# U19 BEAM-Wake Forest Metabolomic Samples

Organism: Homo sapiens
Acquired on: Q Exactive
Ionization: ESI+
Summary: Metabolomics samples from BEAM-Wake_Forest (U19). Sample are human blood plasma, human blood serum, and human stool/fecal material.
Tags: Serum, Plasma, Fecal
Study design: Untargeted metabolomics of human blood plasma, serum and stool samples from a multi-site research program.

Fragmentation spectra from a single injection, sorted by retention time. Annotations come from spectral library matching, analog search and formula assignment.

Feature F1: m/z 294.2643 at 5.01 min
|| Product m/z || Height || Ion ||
|| 57.0704 || 16 || C4H9+ ||
|| 71.0859 || 31 || C5H11+ ||
|| 85.1013 || 18 || C6H13+ ||
|| 89.0598 || 100 ||  ||
|| 90.9767 || 27 ||  ||
|| 133.0863 || 27 ||  ||
|| 151.0968 || 66 || C6H15O4+ (C9H21N lost) ||
|| 158.9643 || 12 ||  ||
|| 277.2162 || 21 ||  ||
|| 277.2377 || 21 || C15H33O4+ (NH3 lost) ||
Assignment: Likely formula C15H32O4 ([M+NH4]+, ion C15H36NO4+).
Chance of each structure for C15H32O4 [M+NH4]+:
  2-[2-(2-nonoxyethoxy)ethoxy]ethanol, CCCCCCCCCOCCOCCOCCO 49%
  2-[2-[2-(7-methyloctoxy)ethoxy]ethoxy]ethanol, CC(C)CCCCCCOCCOCCOCCO 4%
  2-[2-[2-(6-methyloctoxy)ethoxy]ethoxy]ethanol, CCC(C)CCCCCOCCOCCOCCO 4%
  other 43%

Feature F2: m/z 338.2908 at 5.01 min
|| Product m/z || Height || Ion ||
|| 57.0704 || 14 || C4H9+ ||
|| 71.0859 || 28 || C5H11+ ||
|| 81.0702 || 8 || C6H9+ ||
|| 85.1013 || 13 || C6H13+ ||
|| 89.0598 || 100 ||  ||
|| 95.0859 || 8 || C7H11+ ||
|| 133.0864 || 34 ||  ||
|| 177.1127 || 9 ||  ||
|| 195.1236 || 26 || C8H19O5+ (C9H21N lost) ||
|| 321.2636 || 27 || C17H37O5+ (NH3 lost) ||
Assignment: Likely formula C17H36O5 ([M+NH4]+, ion C17H40NO5+). Class: Organooxygen compounds.
Chance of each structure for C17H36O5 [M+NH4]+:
  2-[2-[2-(2-nonoxyethoxy)ethoxy]ethoxy]ethanol, CCCCCCCCCOCCOCCOCCOCCO 29%
  2-[2-[2-[2-(7-methyloctoxy)ethoxy]ethoxy]ethoxy]ethanol, CC(C)CCCCCCOCCOCCOCCOCCO 18%
  2-[2-[2-[2-(6-methyloctoxy)ethoxy]ethoxy]ethoxy]ethanol, CCC(C)CCCCCOCCOCCOCCOCCO 9%
  other 44%

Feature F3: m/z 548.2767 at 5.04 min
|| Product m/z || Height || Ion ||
|| 104.1072 || 43 || C5H14NO+ ||
|| 120.9664 || 48 ||  ||
|| 145.9980 || 20 || C2H6NNaO3P+ ||
|| 176.9925 || 17 || C3H7NaO5P+ ||
|| 184.0738 || 26 ||  ||
|| 195.0036 || 32 || C3H9NaO6P+ ||
|| 425.2665 || 15 ||  ||
|| 487.2230 || 30 || C25H37NaO6P+ (C2H7NO lost) ||
|| 505.2329 || 100 || C25H39NaO7P+ (C2H5N lost) ||
|| 506.2380 || 30 ||  ||
Assignment: Ion formula C27H44NNaO7P+; adduct and structure open. Class: Glycerophospholipids.

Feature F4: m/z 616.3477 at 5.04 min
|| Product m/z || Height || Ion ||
|| 57.0704 || 10 || C4H9+ ||
|| 71.0859 || 9 || C5H11+ ||
|| 106.0653 || 10 || C7H8N+ ||
|| 122.0603 || 28 || C7H8NO+ ||
|| 140.0712 || 21 || C7H10NO2+ ||
|| 152.0709 || 16 || C8H10NO2+ ||
|| 188.0923 || 36 || C8H14NO4+ ||
|| 220.0369 || 13 || C7H11NO5P+ ||
|| 313.2742 || 100 || C19H37O3+ ||
|| 314.2772 || 19 ||  ||
Assignment: Likely formula C27H54NO12P ([M+H]+, ion C27H55NO12P+).
Chance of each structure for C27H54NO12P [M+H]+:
  CCCCCCCCCCCCCCCC(=O)OCC(O)COP(=O)(O)OCCNCC1(O)OCC(O)C(O)C1O 24%
  CCCCCCCCCCCCCCCC(=O)OC(CO)COP(=O)(O)OCCNCC1(O)OCC(O)C(O)C1O 9%
  other 67%

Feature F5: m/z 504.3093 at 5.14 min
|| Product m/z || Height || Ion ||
|| 67.0546 || 18 || C5H7+ ||
|| 69.0703 || 11 || C5H9+ ||
|| 79.0545 || 15 || C6H7+ ||
|| 81.0701 || 33 || C6H9+ ||
|| 93.0700 || 17 || C7H9+ ||
|| 95.0857 || 27 || C7H11+ ||
|| 105.0702 || 10 || C8H9+ ||
|| 109.1014 || 13 || C8H13+ ||
|| 363.2898 || 100 || C23H39O3+ (C2H8NO4P lost) ||
|| 364.2929 || 28 ||  ||
Assignment: lysophosphatidylethanolamine; LPE 20:3; C25H46NO7P; [M+H]+.

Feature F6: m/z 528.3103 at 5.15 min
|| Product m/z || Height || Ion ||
|| 62.0605 || 100 || C2H8NO+ ||
|| 67.0546 || 48 || C5H7+ ||
|| 81.0701 || 36 || C6H9+ ||
|| 91.0543 || 36 || C7H7+ ||
|| 93.0700 || 38 || C7H9+ ||
|| 95.0857 || 27 || C7H11+ ||
|| 98.9844 || 30 || H4O4P+ ||
|| 131.0860 || 32 || C10H11+ ||
|| 387.2896 || 95 || C25H39O3+ (C2H8NO4P lost) ||
|| 388.2927 || 26 ||  ||
Assignment: [M+H]+ of LPE 22:5, C27H46NO7P (rule-based lipid annotation).

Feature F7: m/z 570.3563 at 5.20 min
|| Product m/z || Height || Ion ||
|| 60.0813 || 8 || C3H10N+ ||
|| 86.0966 || 21 || C5H12N+ ||
|| 91.8872 || 3 ||  ||
|| 91.8899 || 4 ||  ||
|| 104.1071 || 98 || C5H14NO+ ||
|| 105.1105 || 5 ||  ||
|| 125.0001 || 9 || C2H6O4P+ ||
|| 184.0738 || 100 || C5H15NO4P+ ||
|| 185.0773 || 5 ||  ||
|| 570.3552 || 4 || C30H53NO7P+ precursor ||
Assignment: Lipid: LPC 22:5 (C30H52NO7P, [M+H]+). The chain is known only by its carbons and double bonds.

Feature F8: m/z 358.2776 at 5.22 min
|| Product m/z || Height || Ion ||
|| 61.0112 || 30 || C2H5S+ ||
|| 69.0703 || 35 || C5H9+ ||
|| 81.0701 || 40 || C6H9+ ||
|| 83.0857 || 32 || C6H11+ ||
|| 95.0856 || 39 || C7H11+ ||
|| 97.1013 || 30 || C7H13+ ||
|| 109.1015 || 25 || C8H13+ ||
|| 245.2265 || 21 || C18H29+ (C2H11NO2S lost) ||
|| 341.2511 || 100 || C20H37O2S+ (NH3 lost) ||
|| 342.2544 || 20 ||  ||
Assignment: Best ion formula, uncertain: C20H40NO2S+. Another ion of the same compound would help confirm this.

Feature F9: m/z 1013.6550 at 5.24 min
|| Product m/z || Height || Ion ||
|| 70.0657 || 5 || C4H8N+ ||
|| 84.0447 || 5 || C4H6NO+ ||
|| 84.0811 || 6 || C5H10N+ ||
|| 86.0965 || 19 || C5H12N+ ||
|| 104.1071 || 100 || C5H14NO+ ||
|| 105.1107 || 5 ||  ||
|| 120.0813 || 5 || C8H10N+ ||
|| 146.9820 || 8 || C2H5NaO4P+ ||
|| 459.2485 || 16 ||  ||
|| 518.3240 || 13 ||  ||
Assignment: Ion formula C48H100N2NaO14P2+; adduct and structure open.

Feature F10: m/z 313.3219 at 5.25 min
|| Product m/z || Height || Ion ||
|| 81.0701 || 6 || C6H9+ ||
|| 95.0856 || 5 || C7H11+ ||
|| 98.9843 || 7 ||  ||
|| 255.1128 || 27 ||  ||
|| 277.2165 || 8 ||  ||
|| 282.2794 || 100 || C18H36NO+ (CH5N lost) ||
|| 283.2828 || 18 ||  ||
|| 296.2951 || 44 || C19H38NO+ (NH3 lost) ||
|| 297.2985 || 11 ||  ||
|| 313.3212 || 23 || C19H41N2O+ precursor ||
Assignment: Likely formula C19H40N2O ([M+H]+, ion C19H41N2O+).

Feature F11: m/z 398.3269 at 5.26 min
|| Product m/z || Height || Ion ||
|| 60.0813 || 12 || C3H10N+ ||
|| 85.0286 || 100 || C4H5O2+ ||
|| 97.0649 || 6 || C6H9O+ ||
|| 109.1014 || 7 || C8H13+ ||
|| 129.0550 || 10 || C6H9O3+ ||
|| 167.0859 || 11 || C13H11+ ||
|| 357.2010 || 8 ||  ||
|| 359.8218 || 6 ||  ||
|| 377.2322 || 6 ||  ||
|| 398.3273 || 30 || C23H44NO4+ precursor ||
Assignment: Ion formula C23H44NO4+; adduct and structure open. Class: Fatty Acyls.

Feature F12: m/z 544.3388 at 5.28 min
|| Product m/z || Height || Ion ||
|| 69.0702 || 7 ||  ||
|| 83.0857 || 7 || C6H11+ ||
|| 86.0966 || 50 || C5H12N+ ||
|| 95.0856 || 9 || C7H11+ ||
|| 104.1072 || 57 || C5H14NO+ ||
|| 146.9821 || 100 || C2H5NaO4P+ ||
|| 184.0738 || 50 ||  ||
|| 339.2899 || 21 || C21H39O3+ ||
|| 485.2643 || 22 || C23H43NaO7P+ (C3H9N lost) ||
|| 544.3395 || 8 || C26H52NNaO7P+ precursor ||
Assignment: Tentative: LPC 18:1 (C26H52NO7P, [M+Na]+). Double-bond position and branching are not determined.

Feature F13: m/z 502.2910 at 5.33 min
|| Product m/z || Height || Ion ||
|| 104.1071 || 15 || C5H14NO+ ||
|| 120.9665 || 32 ||  ||
|| 176.9927 || 10 || C3H7NaO5P+ ||
|| 195.0035 || 24 || C3H9NaO6P+ ||
|| 339.2896 || 43 || C21H39O3+ (C2H7NNaO4P lost) ||
|| 340.2926 || 14 ||  ||
|| 441.2378 || 33 || C21H39NaO6P+ (C2H7NO lost) ||
|| 459.2485 || 100 || C21H41NaO7P+ (C2H5N lost) ||
|| 460.2527 || 29 ||  ||
|| 502.2909 || 22 || C23H46NNaO7P+ precursor ||
Assignment: Likely formula C23H46NO7P ([M+Na]+, ion C23H46NNaO7P+).

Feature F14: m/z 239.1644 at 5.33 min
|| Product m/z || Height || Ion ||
|| 90.9767 || 11 ||  ||
|| 95.0855 || 3 ||  ||
|| 119.0859 || 3 ||  ||
|| 123.0806 || 7 || C8H11O+ (C6H12O2 lost) ||
|| 161.1326 || 4 || C12H17+ (C2H6O3 lost) ||
|| 179.1434 || 100 || C12H19O+ (C2H4O2 lost) ||
|| 180.1467 || 15 ||  ||
|| 193.1595 || 8 || C13H21O+ (CH2O2 lost) ||
|| 221.1540 || 4 ||  ||
|| 239.1644 || 29 || C14H23O3+ precursor ||
Assignment: Ion formula C14H23O3+; adduct and structure open.

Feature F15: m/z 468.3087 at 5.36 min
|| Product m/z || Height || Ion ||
|| 57.0704 || 10 || C4H9+ ||
|| 62.0604 || 18 || C2H8NO+ ||
|| 71.0858 || 11 || C5H11+ ||
|| 90.9765 || 8 ||  ||
|| 95.0856 || 12 || C7H11+ ||
|| 155.0104 || 11 || C3H8O5P+ ||
|| 296.2943 || 9 ||  ||
|| 327.2895 || 100 || C20H39O3+ (C2H8NO4P lost) ||
|| 328.2928 || 16 ||  ||
|| 389.1338 || 8 ||  ||
Assignment: lysophosphatidylethanolamine; LPE 17:0; C22H46NO7P; [M+H]+.

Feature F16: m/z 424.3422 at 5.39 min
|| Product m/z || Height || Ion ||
|| 60.0813 || 13 || C3H10N+ ||
|| 69.0703 || 10 || C5H9+ ||
|| 81.0702 || 5 || C6H9+ ||
|| 83.0858 || 6 || C6H11+ ||
|| 85.0286 || 100 || C4H5O2+ ||
|| 90.9767 || 6 ||  ||
|| 95.0857 || 5 || C7H11+ ||
|| 165.0915 || 6 || C10H13O2+ ||
|| 289.1751 || 8 ||  ||
|| 424.3426 || 44 || C25H46NO4+ precursor ||
Assignment: Ion formula C25H46NO4+; adduct and structure open.

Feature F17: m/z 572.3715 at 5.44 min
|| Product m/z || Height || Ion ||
|| 60.0812 || 7 || C3H10N+ ||
|| 86.0966 || 24 || C5H12N+ ||
|| 90.9767 || 5 ||  ||
|| 104.1071 || 100 || C5H14NO+ ||
|| 105.1108 || 6 ||  ||
|| 125.0000 || 11 || C2H6O4P+ ||
|| 164.0060 || 4 ||  ||
|| 184.0739 || 97 || C5H15NO4P+ ||
|| 205.9053 || 4 ||  ||
|| 557.3973 || 5 ||  ||
Assignment: Lipid: LPC 22:4 (C30H54NO7P, [M+H]+).

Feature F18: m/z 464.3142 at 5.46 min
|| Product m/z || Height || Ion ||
|| 81.0701 || 10 || C6H9+ ||
|| 84.0809 || 9 || C5H10N+ ||
|| 95.0856 || 10 || C7H11+ ||
|| 155.0107 || 9 || C3H8O5P+ ||
|| 292.3000 || 100 || C20H38N+ (C3H9O6P lost) ||
|| 293.3034 || 25 ||  ||
|| 310.3107 || 70 || C20H40NO+ (C3H7O5P lost) ||
|| 311.3143 || 15 ||  ||
|| 446.3035 || 26 || C23H45NO5P+ (H2O lost) ||
|| 464.3140 || 25 || C23H47NO6P+ precursor ||
Assignment: Likely formula C23H46NO6P ([M+H]+, ion C23H47NO6P+). Class: Glycerophospholipids.
Chance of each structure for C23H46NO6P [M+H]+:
  CCCCCC=CCC=CCCCCCCCCNCCOP(=O)(O)OCC(O)CO (in silico) 13%
  other 87%

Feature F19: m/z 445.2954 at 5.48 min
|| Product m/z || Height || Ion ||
|| 109.1015 || 8 || C8H13+ ||
|| 121.1015 || 13 || C9H13+ ||
|| 147.1172 || 8 || C11H15+ ||
|| 157.1013 || 18 || C12H13+ ||
|| 159.1170 || 13 || C12H15+ ||
|| 253.1953 || 53 || C19H25+ (C8H16O5 lost) ||
|| 254.1986 || 12 ||  ||
|| 271.2058 || 100 || C19H27O+ (C8H14O4 lost) ||
|| 272.2093 || 21 ||  ||
|| 445.2955 || 10 || C27H41O5+ precursor ||
Assignment: Likely formula C27H40O5 ([M+H]+, ion C27H41O5+).

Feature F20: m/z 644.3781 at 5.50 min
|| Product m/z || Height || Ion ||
|| 71.0859 || 10 || C5H11+ ||
|| 106.0653 || 14 || C7H8N+ ||
|| 122.0603 || 39 || C7H8NO+ ||
|| 140.0709 || 20 || C7H10NO2+ ||
|| 152.0709 || 16 || C8H10NO2+ ||
|| 170.0814 || 10 || C8H12NO3+ ||
|| 188.0923 || 49 || C8H14NO4+ ||
|| 220.0373 || 13 || C7H11NO5P+ ||
|| 341.3054 || 100 || C21H41O3+ ||
|| 342.3088 || 24 ||  ||
Assignment: Likely formula C29H58NO12P ([M+H]+, ion C29H59NO12P+).
Chance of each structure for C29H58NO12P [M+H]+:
  CCCCCCCCCCCCCCCCCC(=O)OCC(O)COP(=O)(O)OCCNCC1(O)OCC(O)C(O)C1O 19%
  CCCCCCCCCCCCCCCCCC(=O)OC(CO)COP(=O)(O)OCCNCC1(O)OCC(O)C(O)C1O 15%
  other 66%

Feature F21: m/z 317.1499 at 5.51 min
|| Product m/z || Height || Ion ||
|| 90.9767 || 4 ||  ||
|| 101.0599 || 5 || C5H9O2+ ||
|| 109.1013 || 5 || C8H13+ ||
|| 227.1183 || 11 || C14H15N2O+ (C3H6O3 lost) ||
|| 271.1441 || 9 || C16H19N2O2+ (CH2O2 lost) ||
|| 283.1080 || 5 || C16H15N2O3+ (CH6O lost) ||
|| 284.1151 || 6 ||  ||
|| 287.1398 || 5 || C16H19N2O3+ (CH2O lost) ||
|| 299.1393 || 100 || C17H19N2O3+ (H2O lost) ||
|| 300.1426 || 19 ||  ||
Assignment: Best ion formula, uncertain: C17H21N2O4+.

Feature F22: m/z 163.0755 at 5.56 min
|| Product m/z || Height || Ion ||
|| 72.9374 || 14 ||  ||
|| 100.0245 || 17 ||  ||
|| 105.0337 || 100 || C7H5O+ (C3H6O lost) ||
|| 107.0606 || 16 ||  ||
|| 113.9640 || 37 ||  ||
|| 119.9755 || 10 ||  ||
|| 124.0873 || 11 ||  ||
|| 146.0816 || 8 ||  ||
|| 148.0873 || 9 ||  ||
|| 163.0753 || 26 || C10H11O2+ precursor ||
Assignment: Ion formula C10H11O2+; adduct and structure open. May be an in-source fragment.

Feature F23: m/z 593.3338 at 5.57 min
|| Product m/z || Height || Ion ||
|| 180.1023 || 59 || C10H14NO2+ ||
|| 181.1057 || 5 ||  ||
|| 273.1605 || 3 ||  ||
|| 301.1550 || 100 || C17H21N2O3+ ||
|| 302.1584 || 19 ||  ||
Assignment: Ion formula C33H45N4O6+; adduct and structure open.

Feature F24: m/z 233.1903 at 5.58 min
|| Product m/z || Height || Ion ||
|| 69.0703 || 9 || C5H9+ (C11H16O lost) ||
|| 102.0553 || 19 ||  ||
|| 107.0492 || 31 || C7H7O+ (C9H18 lost) ||
|| 135.0808 || 100 || C9H11O+ (C7H14 lost) ||
|| 149.0964 || 20 || C10H13O+ (C6H12 lost) ||
|| 160.0609 || 8 ||  ||
|| 163.1119 || 59 || C11H15O+ (C5H10 lost) ||
|| 164.1154 || 8 ||  ||
|| 164.9208 || 13 ||  ||
|| 233.1892 || 8 || C16H25O+ precursor ||
Assignment: Ion formula C16H25O+; adduct and structure open.

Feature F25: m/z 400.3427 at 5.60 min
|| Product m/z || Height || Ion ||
|| 60.0812 || 9 || C3H10N+ ||
|| 85.0285 || 100 || C4H5O2+ ||
|| 86.0317 || 5 ||  ||
|| 158.0967 || 6 || C11H12N+ ||
|| 159.1042 || 9 ||  ||
|| 287.1880 || 7 ||  ||
|| 341.2688 || 4 || C20H37O4+ (C3H9N lost) ||
|| 356.2584 || 17 ||  ||
|| 400.3427 || 37 || C23H46NO4+ precursor ||
Assignment: Fragments are those of a acylcarnitine. Mass fits CAR 16:0, C23H45NO4, as [M+H]+. The spectrum gives chain length, not branching or attachment site.

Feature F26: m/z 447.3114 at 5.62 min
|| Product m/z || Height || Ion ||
|| 95.0856 || 9 || C7H11+ ||
|| 99.0442 || 8 || C5H7O2+ ||
|| 147.1172 || 19 || C11H15+ ||
|| 159.1171 || 11 || C12H15+ ||
|| 161.1325 || 14 || C12H17+ ||
|| 255.2111 || 93 || C19H27+ (C8H16O5 lost) ||
|| 256.2148 || 14 ||  ||
|| 273.2215 || 100 || C19H29O+ (C8H14O4 lost) ||
|| 274.2244 || 16 ||  ||
|| 447.3106 || 11 || C27H43O5+ precursor ||
Assignment: Likely formula C27H42O5 ([M+H]+, ion C27H43O5+).
Chance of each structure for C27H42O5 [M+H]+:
  CC1COC2(OC3CC4C5CCC6CC(O)CCC6(C)C5CCC4(C)C3C2C)C(O)C1=O 30%
  CC1C2C(CC3C4CCC5CC(O)CCC5(C)C4CCC32C)OC12CCC(C(=O)O)CO2 (in silico) 4%
  other 66%

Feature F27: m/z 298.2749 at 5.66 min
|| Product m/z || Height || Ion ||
|| 62.0605 || 96 || C2H8NO+ ||
|| 69.0703 || 14 || C5H9+ ||
|| 81.0701 || 17 || C6H9+ ||
|| 90.9768 || 12 ||  ||
|| 95.0857 || 16 || C7H11+ ||
|| 109.1015 || 11 || C8H13+ (C10H23NO2 lost) ||
|| 121.1015 || 16 || C9H13+ (C9H23NO2 lost) ||
|| 184.8895 || 100 ||  ||
|| 185.8896 || 13 ||  ||
|| 298.2743 || 14 || C18H36NO2+ precursor ||
Assignment: N-acylethanolamine; NAE 16:1; C18H35NO2; [M+H]+. Double-bond position and branching are not determined.

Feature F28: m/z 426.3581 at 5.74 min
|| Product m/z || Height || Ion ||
|| 60.0813 || 13 || C3H10N+ ||
|| 85.0286 || 100 || C4H5O2+ ||
|| 86.0320 || 5 ||  ||
|| 144.1023 || 3 ||  ||
|| 426.3584 || 33 || C25H48NO4+ precursor ||
Assignment: Ion formula C25H48NO4+; adduct and structure open.

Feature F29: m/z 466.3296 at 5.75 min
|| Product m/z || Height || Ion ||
|| 69.0703 || 6 || C5H9+ ||
|| 84.0810 || 10 || C5H10N+ ||
|| 155.0108 || 9 || C3H8O5P+ ||
|| 294.3157 || 100 || C20H40N+ (C3H9O6P lost) ||
|| 295.3194 || 28 ||  ||
|| 312.3262 || 41 || C20H42NO+ (C3H7O5P lost) ||
|| 313.3298 || 13 ||  ||
|| 392.2931 || 6 || C20H43NO4P+ (C3H6O2 lost) ||
|| 448.3192 || 16 || C23H47NO5P+ (H2O lost) ||
|| 466.3293 || 17 || C23H49NO6P+ precursor ||
Assignment: Likely formula C23H48NO6P ([M+H]+, ion C23H49NO6P+).

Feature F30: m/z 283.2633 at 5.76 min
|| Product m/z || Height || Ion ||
|| 57.0704 || 100 || C4H9+ ||
|| 69.0703 || 83 || C5H9+ ||
|| 71.0859 || 72 || C5H11+ ||
|| 81.0701 || 77 || C6H9+ ||
|| 83.0858 || 75 || C6H11+ ||
|| 95.0856 || 79 || C7H11+ (C11H24O2 lost) ||
|| 97.1013 || 44 || C7H13+ (C11H22O2 lost) ||
|| 107.0857 || 44 || C8H11+ (C10H24O2 lost) ||
|| 121.1014 || 51 || C9H13+ (C9H22O2 lost) ||
|| 225.0788 || 62 ||  ||
Assignment: [M+H]+ of C18H34O2. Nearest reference: FA 18:1; the fit is partial. Double-bond position and branching are not determined.

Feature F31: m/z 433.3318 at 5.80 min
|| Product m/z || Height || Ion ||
|| 90.9768 || 31 ||  ||
|| 91.8892 || 16 ||  ||
|| 145.1015 || 12 || C11H13+ ||
|| 147.1171 || 16 || C11H15+ ||
|| 255.2107 || 66 || C19H27+ (C8H18O4 lost) ||
|| 256.2144 || 18 ||  ||
|| 273.2215 || 100 || C19H29O+ (C8H16O3 lost) ||
|| 274.2249 || 15 ||  ||
|| 415.3204 || 23 || C27H43O3+ (H2O lost) ||
|| 433.3314 || 18 || C27H45O4+ precursor ||
Assignment: Likely formula C27H44O4 ([M+H]+, ion C27H45O4+).
Chance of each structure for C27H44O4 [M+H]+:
  Barbourgenin, CC1C2C(CC3C4CCC5CC(O)CCC5(C)C4CCC32C)OC12CCC(CO)CO2 6%
  CC1COC(C2(O)OC3CC4C5CCC6CC(O)CCC6(C)C5CCC4(C)C3C2C)C1 5%
  other 89%

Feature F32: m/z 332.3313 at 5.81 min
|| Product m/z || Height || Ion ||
|| 58.0656 || 16 || C3H8N+ ||
|| 81.0701 || 8 || C6H9+ ||
|| 83.0858 || 8 || C6H11+ ||
|| 91.0544 || 61 || C7H7+ ||
|| 95.0857 || 9 || C7H11+ ||
|| 97.0648 || 9 ||  ||
|| 128.9539 || 13 ||  ||
|| 184.8893 || 11 ||  ||
|| 240.2686 || 23 || C16H34N+ (C7H8 lost) ||
|| 332.3314 || 100 || C23H42N+ precursor ||
Assignment: Ion formula C23H42N+; adduct and structure open. Class: Benzene and substituted derivatives.

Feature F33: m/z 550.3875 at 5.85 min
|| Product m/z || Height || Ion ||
|| 60.0813 || 9 || C3H10N+ ||
|| 64.9778 || 13 ||  ||
|| 86.0966 || 13 || C5H12N+ ||
|| 90.9768 || 6 ||  ||
|| 95.0856 || 5 || C7H11+ ||
|| 104.1071 || 80 || C5H14NO+ ||
|| 105.1105 || 5 ||  ||
|| 125.0002 || 7 || C2H6O4P+ ||
|| 184.0738 || 100 || C5H15NO4P+ ||
|| 550.3882 || 7 || C28H57NO7P+ precursor ||
Assignment: [M+H]+ of LPC 20:1, C28H56NO7P (rule-based lipid annotation). Double-bond position and branching are not determined.

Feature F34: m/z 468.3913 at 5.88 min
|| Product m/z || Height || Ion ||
|| 89.0598 || 100 ||  ||
|| 90.0632 || 4 ||  ||
|| 133.0863 || 65 ||  ||
|| 177.1125 || 15 ||  ||
|| 195.1239 || 3 ||  ||
|| 283.1753 || 46 || C12H27O7+ (C12H27N lost) ||
|| 284.1791 || 8 ||  ||
|| 295.3195 || 6 ||  ||
Assignment: Likely formula C24H50O7 ([M+NH4]+, ion C24H54NO7+).
Chance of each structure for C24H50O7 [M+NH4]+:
  Hexaethylene glycol monododecyl ether, CCCCCCCCCCCCOCCOCCOCCOCCOCCOCCO 15%
  CCCCCCCCCCC(C)OCCOCCOCCOCCOCCOCCO (in silico) 5%
  CCCCCCCC(CCCC)OCCOCCOCCOCCOCCOCCO 4%
  other 76%

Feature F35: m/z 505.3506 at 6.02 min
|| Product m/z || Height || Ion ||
|| 90.9767 || 4 ||  ||
|| 91.8888 || 5 ||  ||
|| 93.0703 || 4 || C7H9+ ||
|| 196.8851 || 4 ||  ||
|| 245.1518 || 28 || C14H22NaO2+ ||
|| 283.1882 || 100 || C14H28NaO4+ ||
|| 284.1913 || 14 ||  ||
|| 320.1945 || 4 ||  ||
|| 337.2372 || 5 || C20H33O4+ (C8H17NaO2 lost) ||
|| 505.3505 || 17 || C28H50NaO6+ precursor ||
Assignment: Likely formula C28H50O6 ([M+Na]+, ion C28H50NaO6+). Another ion of the same compound would help confirm this.

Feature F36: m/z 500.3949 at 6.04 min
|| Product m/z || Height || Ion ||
|| 81.0701 || 38 || C6H9+ ||
|| 93.0699 || 74 || C7H9+ ||
|| 107.0857 || 52 || C8H11+ ||
|| 109.1014 || 37 || C8H13+ ||
|| 121.1014 || 35 || C9H13+ ||
|| 135.0808 || 41 || C9H11O+ ||
|| 149.0965 || 39 || C10H13O+ ||
|| 163.1483 || 90 || C12H19+ ||
|| 205.1591 || 66 || C14H21O+ ||
|| 223.1695 || 100 || C14H23O2+ ||
Assignment: Likely formula C28H50O6 ([M+NH4]+, ion C28H54NO6+).

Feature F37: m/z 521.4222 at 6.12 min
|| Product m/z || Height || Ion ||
|| 69.0703 || 100 || C5H9+ ||
|| 81.0702 || 32 || C6H9+ ||
|| 95.0856 || 33 || C7H11+ ||
|| 97.1013 || 23 || C7H13+ ||
|| 109.1015 || 24 || C8H13+ ||
|| 121.1015 || 24 || C9H13+ ||
|| 133.1016 || 28 || C10H13+ ||
|| 189.1643 || 35 || C14H21+ ||
|| 207.1749 || 32 || C14H23O+ ||
|| 347.2944 || 37 || C23H39O2+ (C9H18O3 lost) ||
Assignment: Ion formula C32H57O5+; adduct and structure open.

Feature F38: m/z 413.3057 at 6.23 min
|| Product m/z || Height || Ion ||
|| 81.0701 || 17 || C6H9+ ||
|| 95.0856 || 21 || C7H11+ ||
|| 109.1014 || 14 || C8H13+ ||
|| 121.1015 || 15 || C9H13+ ||
|| 135.1173 || 25 || C10H15+ ||
|| 161.0963 || 17 || C11H13O+ ||
|| 277.2166 || 43 || C18H29O2+ (C9H12O lost) ||
|| 367.3002 || 14 || C26H39O+ (CH2O2 lost) ||
|| 395.2955 || 14 || C27H39O2+ (H2O lost) ||
|| 413.3055 || 100 || C27H41O3+ precursor ||
Assignment: Likely formula C27H40O3 ([M+H]+, ion C27H41O3+).
Chance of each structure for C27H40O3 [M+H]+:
  CC(CCCC(C)C1CCC2C3C=CC4=CC(=O)CCC4(C)C3CCC12C)C(=O)O (in silico) 15%
  COC(=O)CCCCC(C)C1CCC2C3C=CC4=CC(=O)CCC4(C)C3CCC12C 4%
  other 81%
